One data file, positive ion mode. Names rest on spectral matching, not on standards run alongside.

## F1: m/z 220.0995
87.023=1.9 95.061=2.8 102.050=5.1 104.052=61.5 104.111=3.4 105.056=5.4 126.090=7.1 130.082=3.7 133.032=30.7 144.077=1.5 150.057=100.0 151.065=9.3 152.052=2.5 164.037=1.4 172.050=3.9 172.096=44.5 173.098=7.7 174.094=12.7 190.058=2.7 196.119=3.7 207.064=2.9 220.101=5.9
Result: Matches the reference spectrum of Met-C4:0. Formula C9H17NO3S, ion [M+H]+, structure CCCC(=O)NC(CCSC)C(=O)O. RT 151 s.
Peaks: m/z 104.052 C4H10NS+; m/z 126.090 C7H12NO+; m/z 150.057 C5H12NO2S+ (piece *NC(CCSC)C(=O)O); m/z 172.096 C8H14NO3+; m/z 174.094 C8H16NOS+; m/z 220.101 C9H18NO3S+ (precursor)

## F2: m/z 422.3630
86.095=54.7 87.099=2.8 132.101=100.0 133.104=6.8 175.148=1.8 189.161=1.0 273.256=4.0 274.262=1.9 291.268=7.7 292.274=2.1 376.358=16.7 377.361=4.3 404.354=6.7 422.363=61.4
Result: C26H47NO3, seen as [M+H]+: FA 20:2 amide of leucine. RT 435 s.
Peaks: m/z 86.095 C5H12N+; m/z 132.101 C6H14NO2+; m/z 273.256 C20H33+; m/z 291.268 C20H35O+; m/z 422.363 C26H48NO3+ (precursor)

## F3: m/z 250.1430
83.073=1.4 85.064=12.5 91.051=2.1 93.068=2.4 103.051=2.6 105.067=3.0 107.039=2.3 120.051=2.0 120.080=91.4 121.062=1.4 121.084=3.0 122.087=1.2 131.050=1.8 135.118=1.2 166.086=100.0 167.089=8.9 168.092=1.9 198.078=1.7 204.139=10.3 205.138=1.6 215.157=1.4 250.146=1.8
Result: Ion formula C14H20NO3+; adduct and structure open. Estimated probability 1.00. RT 182 s.
Peaks: m/z 85.064 C5H9O+; m/z 120.080 C8H10N+; m/z 166.086 C9H12NO2+

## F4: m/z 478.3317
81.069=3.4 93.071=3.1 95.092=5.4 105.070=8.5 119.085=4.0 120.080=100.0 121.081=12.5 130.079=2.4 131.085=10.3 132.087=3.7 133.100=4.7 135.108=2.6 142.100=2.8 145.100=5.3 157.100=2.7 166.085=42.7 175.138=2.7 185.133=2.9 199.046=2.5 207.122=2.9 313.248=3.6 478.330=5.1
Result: [M+H]+ of C31H43NO3. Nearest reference: FA 22:5 amide of phenylalanine; the fit is partial. The chain is known only by its carbons and double bonds. RT 394 s.
Peaks: m/z 81.069 C6H9+; m/z 105.070 C8H9+; m/z 119.085 C9H11+; m/z 120.080 C8H10N+; m/z 131.085 C10H11+; m/z 133.100 C10H13+; m/z 145.100 C11H13+; m/z 157.100 C12H13+; m/z 166.085 C9H12NO2+; m/z 185.133 C14H17+; m/z 478.330 C31H44NO3+ (precursor)

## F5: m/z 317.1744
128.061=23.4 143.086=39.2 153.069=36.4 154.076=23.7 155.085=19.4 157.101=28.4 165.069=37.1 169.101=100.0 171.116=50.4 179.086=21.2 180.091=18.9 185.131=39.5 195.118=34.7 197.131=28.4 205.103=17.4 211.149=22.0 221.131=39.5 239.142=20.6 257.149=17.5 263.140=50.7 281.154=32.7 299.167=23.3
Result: Ion formula C19H25O4+; adduct and structure open. Estimated probability 1.00. RT 162 s.
Peaks: m/z 128.061 C10H8+•; m/z 153.069 C12H9+; m/z 154.076 C12H10+•; m/z 155.085 C12H11+; m/z 157.101 C12H13+; m/z 165.069 C13H9+; m/z 169.101 C13H13+; m/z 171.116 C13H15+; m/z 185.131 C14H17+; m/z 197.131 C15H17+; m/z 221.131 C17H17+; m/z 239.142 C17H19O+; m/z 281.154 C19H21O2+

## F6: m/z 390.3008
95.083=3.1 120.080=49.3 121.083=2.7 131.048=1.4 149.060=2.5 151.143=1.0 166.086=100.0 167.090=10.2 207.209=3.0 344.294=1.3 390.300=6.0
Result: Neutral formula C24H39NO3 ([M+H]+); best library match Phe-C15:0, SMILES CCCCCCCCCCCCCCC(=O)NC(Cc1ccccc1)C(=O)O. The spectrum does not place double bonds or branches. RT 380 s.
Peaks: m/z 120.080 C8H10N+; m/z 131.048 C9H7O+; m/z 166.086 C9H12NO2+; m/z 344.294 C23H38NO+; m/z 390.300 C24H40NO3+ (precursor)

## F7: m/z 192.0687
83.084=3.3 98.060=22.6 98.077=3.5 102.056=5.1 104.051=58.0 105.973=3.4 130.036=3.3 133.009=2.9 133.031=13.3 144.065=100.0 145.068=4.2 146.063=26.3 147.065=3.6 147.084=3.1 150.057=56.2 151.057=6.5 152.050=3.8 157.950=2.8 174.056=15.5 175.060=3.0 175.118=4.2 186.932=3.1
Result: N-acetyl-dl-methionine, C7H13NO3S, [M+H]+, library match (level 2). SMILES CSCCC(NC(C)=O)C(=O)O The isomer CCCC(=O)NC(CS)C(=O)O fits about as well. RT 57 s.
Peaks: m/z 98.060 C5H8NO+; m/z 104.051 C4H10NS+; m/z 133.031 C5H9O2S+; m/z 144.065 C6H10NO3+; m/z 146.063 C6H12NOS+; m/z 150.057 C5H12NO2S+

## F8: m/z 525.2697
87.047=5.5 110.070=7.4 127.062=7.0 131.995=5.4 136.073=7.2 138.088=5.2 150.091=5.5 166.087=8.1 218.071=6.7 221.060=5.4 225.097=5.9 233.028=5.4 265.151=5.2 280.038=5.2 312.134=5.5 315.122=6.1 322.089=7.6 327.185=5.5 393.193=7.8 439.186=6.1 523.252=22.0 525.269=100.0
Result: Unassigned. RT 145 s.

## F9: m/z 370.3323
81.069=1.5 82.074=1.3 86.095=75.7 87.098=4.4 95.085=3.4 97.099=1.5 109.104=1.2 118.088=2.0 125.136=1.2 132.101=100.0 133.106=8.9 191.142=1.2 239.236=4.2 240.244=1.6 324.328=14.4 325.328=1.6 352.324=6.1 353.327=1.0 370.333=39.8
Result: C22H44NO3+; most likely C22H43NO3 as [M+H]+. No structure assigned. Estimated probability 0.97. RT 410 s.
Peaks: m/z 86.095 C5H12N+; m/z 132.101 C6H14NO2+; m/z 239.236 C16H31O+; m/z 370.333 C22H44NO3+ (precursor)
Candidates for C22H43NO3 [M+H]+, with the chance of each: Leu-C16:0, CCCCCCCCCCCCCCCC(=O)NC(CC(C)C)C(=O)O: 0.30; N-Palmitoyl isoleucine, CCCCCCCCCCCCCCCC(=O)NC(C(=O)O)C(C)CC: 0.09; not listed: 0.61

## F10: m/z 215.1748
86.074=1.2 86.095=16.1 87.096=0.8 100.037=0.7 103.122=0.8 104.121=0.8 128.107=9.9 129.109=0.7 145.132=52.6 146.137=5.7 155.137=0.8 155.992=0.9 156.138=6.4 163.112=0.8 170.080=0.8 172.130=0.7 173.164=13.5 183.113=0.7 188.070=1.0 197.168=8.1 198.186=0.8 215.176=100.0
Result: C11H23N2O2+; most likely C11H22N2O2 as [M+H]+. No structure assigned. Estimated probability 0.98. RT 138 s.
Peaks: m/z 86.095 C5H12N+; m/z 128.107 C7H14NO+; m/z 145.132 C7H17N2O+; m/z 156.138 C9H18NO+; m/z 173.164 C9H21N2O+; m/z 215.176 C11H23N2O2+ (precursor)
Candidates for C11H22N2O2 [M+H]+, with the chance of each: CCCC(=O)NCCCCCNC(C)=O (in silico): 0.20; not listed: 0.80

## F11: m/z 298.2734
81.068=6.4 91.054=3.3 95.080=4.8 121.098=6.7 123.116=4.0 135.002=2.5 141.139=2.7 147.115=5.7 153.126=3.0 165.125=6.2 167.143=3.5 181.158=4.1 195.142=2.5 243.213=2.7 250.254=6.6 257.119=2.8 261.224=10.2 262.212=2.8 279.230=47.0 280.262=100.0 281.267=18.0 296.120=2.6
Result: C18H36NO2+; most likely C18H35NO2 as [M+H]+. No structure assigned. Estimated probability 0.90. RT 245 s.
Peaks: m/z 81.068 C6H9+; m/z 123.116 C9H15+; m/z 147.115 C11H15+; m/z 181.158 C12H21O+; m/z 280.262 C18H34NO+

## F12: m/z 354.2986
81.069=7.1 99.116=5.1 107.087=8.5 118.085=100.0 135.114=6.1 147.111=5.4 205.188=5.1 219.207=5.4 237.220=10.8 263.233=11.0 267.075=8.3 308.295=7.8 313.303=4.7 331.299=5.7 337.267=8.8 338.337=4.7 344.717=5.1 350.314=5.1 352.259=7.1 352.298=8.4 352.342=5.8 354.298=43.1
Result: C21H40NO3+; most likely C21H39NO3 as [M+H]+. No structure assigned. Class: Carboxylic acids and derivatives. Estimated probability 0.90. RT 360 s.
Peaks: m/z 81.069 C6H9+; m/z 99.116 C7H15+; m/z 118.085 C5H12NO2+; m/z 237.220 C16H29O+; m/z 308.295 C20H38NO+; m/z 354.298 C21H40NO3+ (precursor)

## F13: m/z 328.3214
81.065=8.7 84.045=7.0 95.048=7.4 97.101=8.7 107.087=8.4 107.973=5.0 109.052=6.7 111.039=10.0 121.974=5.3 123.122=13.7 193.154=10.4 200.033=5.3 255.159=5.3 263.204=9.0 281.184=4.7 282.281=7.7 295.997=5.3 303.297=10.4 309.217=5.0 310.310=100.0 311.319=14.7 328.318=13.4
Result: Ion formula C20H42NO2+; adduct and structure open. Estimated probability 0.96. RT 287 s.
Peaks: m/z 84.045 C4H6NO+; m/z 95.048 C6H7O+; m/z 97.101 C7H13+; m/z 310.310 C20H40NO+; m/z 328.318 C20H42NO2+ (precursor)

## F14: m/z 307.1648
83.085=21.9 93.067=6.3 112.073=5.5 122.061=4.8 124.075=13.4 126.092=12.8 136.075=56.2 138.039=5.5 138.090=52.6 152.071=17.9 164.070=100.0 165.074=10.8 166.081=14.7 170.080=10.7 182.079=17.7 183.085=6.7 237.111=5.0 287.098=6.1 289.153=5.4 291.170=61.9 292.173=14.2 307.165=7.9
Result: Ion formula C16H23N2O4+; adduct and structure open. Estimated probability 0.98. RT 158 s.
Peaks: m/z 83.085 C6H11+; m/z 124.075 C7H10NO+; m/z 136.075 C8H10NO+; m/z 138.090 C8H12NO+; m/z 164.070 C9H10NO2+; m/z 170.080 C8H12NO3+; m/z 182.079 C9H12NO3+; m/z 237.111 C13H17O4+; m/z 289.153 C16H21N2O3+; m/z 307.165 C16H23N2O4+ (precursor)

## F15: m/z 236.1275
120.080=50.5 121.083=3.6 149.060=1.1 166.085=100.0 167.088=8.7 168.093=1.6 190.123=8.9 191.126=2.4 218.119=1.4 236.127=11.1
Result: Best ion formula, uncertain: C13H18NO3+. Estimated probability 0.81. RT 171 s.
Peaks: m/z 120.080 C8H10N+; m/z 166.085 C9H12NO2+; m/z 236.127 C13H18NO3+ (precursor)
Candidates for C13H17NO3 [M+H]+, with the chance of each: 2-(2-methylpropanoylamino)-3-phenylpropanoic acid, CC(C)C(=O)NC(Cc1ccccc1)C(=O)O: 0.29; Phe-C4:0, CCCC(=O)NC(Cc1ccccc1)C(=O)O: 0.16; not listed: 0.55

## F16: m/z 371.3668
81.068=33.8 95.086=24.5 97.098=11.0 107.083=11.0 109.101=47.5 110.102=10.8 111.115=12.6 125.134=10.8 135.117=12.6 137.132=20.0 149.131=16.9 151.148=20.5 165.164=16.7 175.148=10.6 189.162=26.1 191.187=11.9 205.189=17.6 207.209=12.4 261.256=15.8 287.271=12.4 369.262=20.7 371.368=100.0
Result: Ion formula C27H47+; adduct and structure open. Estimated probability 0.96. RT 572 s.
Peaks: m/z 95.086 C7H11+; m/z 109.101 C8H13+; m/z 111.115 C8H15+; m/z 135.117 C10H15+; m/z 137.132 C10H17+; m/z 149.131 C11H17+; m/z 151.148 C11H19+; m/z 165.164 C12H21+; m/z 175.148 C13H19+; m/z 189.162 C14H21+; m/z 207.209 C15H27+; m/z 261.256 C19H33+; m/z 287.271 C21H35+; m/z 371.368 C27H47+ (precursor)

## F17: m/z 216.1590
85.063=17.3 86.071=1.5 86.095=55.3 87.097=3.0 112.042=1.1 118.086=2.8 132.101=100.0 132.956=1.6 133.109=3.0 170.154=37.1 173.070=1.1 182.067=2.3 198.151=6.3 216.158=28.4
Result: C11H22NO3+; most likely C11H21NO3 as [M+H]+. No structure assigned. Estimated probability 0.99. RT 178 s.
Peaks: m/z 86.095 C5H12N+; m/z 132.101 C6H14NO2+; m/z 170.154 C10H20NO+; m/z 216.158 C11H22NO3+ (precursor)
Candidates for C11H21NO3 [M+H]+, with the chance of each: 4-methyl-2-(3-methylbutanoylamino)pentanoic acid, CC(C)CC(=O)NC(CC(C)C)C(=O)O (in silico): 0.05; 4-methyl-2-(2-methylbutanoylamino)pentanoic acid, CCC(C)C(=O)NC(CC(C)C)C(=O)O: 0.05; not listed: 0.90

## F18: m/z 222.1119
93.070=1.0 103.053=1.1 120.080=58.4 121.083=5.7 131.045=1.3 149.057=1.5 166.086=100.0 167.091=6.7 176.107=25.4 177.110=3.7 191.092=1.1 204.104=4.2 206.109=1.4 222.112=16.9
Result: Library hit: CCC(=O)NC(Cc1ccccc1)C(=O)O; C12H15NO3; [M+H]+. RT 162 s.
Peaks: m/z 120.080 C8H10N+ phenylalanine immonium; m/z 166.086 C9H12NO2+ (piece *NC(Cc1ccccc1)C(=O)O); m/z 176.107 C11H14NO+; m/z 222.112 C12H16NO3+ (precursor)

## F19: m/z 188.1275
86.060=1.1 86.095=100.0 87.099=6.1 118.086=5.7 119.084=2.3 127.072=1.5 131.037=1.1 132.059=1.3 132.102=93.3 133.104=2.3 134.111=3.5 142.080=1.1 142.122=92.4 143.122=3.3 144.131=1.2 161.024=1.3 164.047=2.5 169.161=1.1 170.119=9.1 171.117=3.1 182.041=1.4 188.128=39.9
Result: C9H18NO3+; most likely C9H17NO3 as [M+H]+. No structure assigned. Estimated probability 0.96. RT 153 s.
Peaks: m/z 86.095 C5H12N+; m/z 118.086 C5H12NO2+; m/z 132.102 C6H14NO2+; m/z 142.122 C8H16NO+; m/z 188.128 C9H18NO3+ (precursor)
Candidates for C9H17NO3 [M+H]+, with the chance of each: 4-methyl-2-(propanoylamino)pentanoic acid, CCC(=O)NC(CC(C)C)C(=O)O: 0.21; not listed: 0.79

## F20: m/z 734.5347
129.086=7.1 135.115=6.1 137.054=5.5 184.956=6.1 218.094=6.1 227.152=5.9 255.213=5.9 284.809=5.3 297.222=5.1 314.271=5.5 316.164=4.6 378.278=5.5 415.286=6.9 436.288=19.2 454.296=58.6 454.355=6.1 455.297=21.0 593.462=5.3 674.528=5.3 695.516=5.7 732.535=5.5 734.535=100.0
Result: Not annotated. RT 503 s.

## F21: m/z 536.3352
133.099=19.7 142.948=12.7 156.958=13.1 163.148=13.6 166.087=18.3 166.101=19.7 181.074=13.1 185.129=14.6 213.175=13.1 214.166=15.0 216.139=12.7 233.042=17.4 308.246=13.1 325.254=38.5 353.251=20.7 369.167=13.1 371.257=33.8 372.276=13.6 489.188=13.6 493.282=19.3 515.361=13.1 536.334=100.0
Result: Unknown. RT 257 s.

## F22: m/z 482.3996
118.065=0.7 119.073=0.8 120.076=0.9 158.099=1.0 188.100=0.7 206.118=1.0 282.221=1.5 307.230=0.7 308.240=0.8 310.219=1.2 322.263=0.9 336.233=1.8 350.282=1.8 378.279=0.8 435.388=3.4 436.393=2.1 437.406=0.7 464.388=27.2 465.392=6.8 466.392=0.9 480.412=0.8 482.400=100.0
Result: Ion C32H52NO2+; neutral C32H51NO2, RDBE 8; structure open. RT 387 s.
Peaks: m/z 282.221 C20H28N+; m/z 350.282 C25H36N+; m/z 436.393 C31H50N+; m/z 464.388 C32H50NO+; m/z 482.400 C32H52NO2+ (precursor)

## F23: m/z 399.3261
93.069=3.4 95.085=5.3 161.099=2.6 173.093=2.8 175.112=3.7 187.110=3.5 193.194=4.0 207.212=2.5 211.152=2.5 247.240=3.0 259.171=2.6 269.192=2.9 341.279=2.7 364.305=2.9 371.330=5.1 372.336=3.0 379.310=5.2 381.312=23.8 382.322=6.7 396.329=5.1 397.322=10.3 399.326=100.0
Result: Ion formula C27H43O2+; adduct and structure open. Estimated probability 0.97. RT 478 s.
Peaks: m/z 93.069 C7H9+; m/z 95.085 C7H11+; m/z 187.110 C13H15O+; m/z 193.194 C14H25+; m/z 247.240 C18H31+; m/z 371.330 C26H43O+; m/z 381.312 C27H41O+; m/z 382.322 C27H42O+•
Candidates, with the chance of each: Calcitriol, C=C1C(=CC=C2CCCC3(C)C2CCC3C(C)CCCC(C)(C)O)CC(O)CC1O as [M+H-H2O]+: 0.30; CC(C)CCCC(C)C1CCC2C3C=CC4=CC(=O)C(O)CC4(C)C3CCC12C as [M+H]+: 0.13; 25-hydroxycholest-4,6-dien-3-one, CC(CCCC(C)(C)O)C1CCC2C3C=CC4=CC(=O)CCC4(C)C3CCC12C as [M+H]+: 0.03; not listed: 0.54

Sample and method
Sample origin: Homo sapiens
Instrument: maXis
Extract: methanol-water (1:1)
Material: feces
Method: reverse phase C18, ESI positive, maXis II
Clinical group: healthy
Data set: twin study
Keywords: fecal, NAFLD, twins
MassIVE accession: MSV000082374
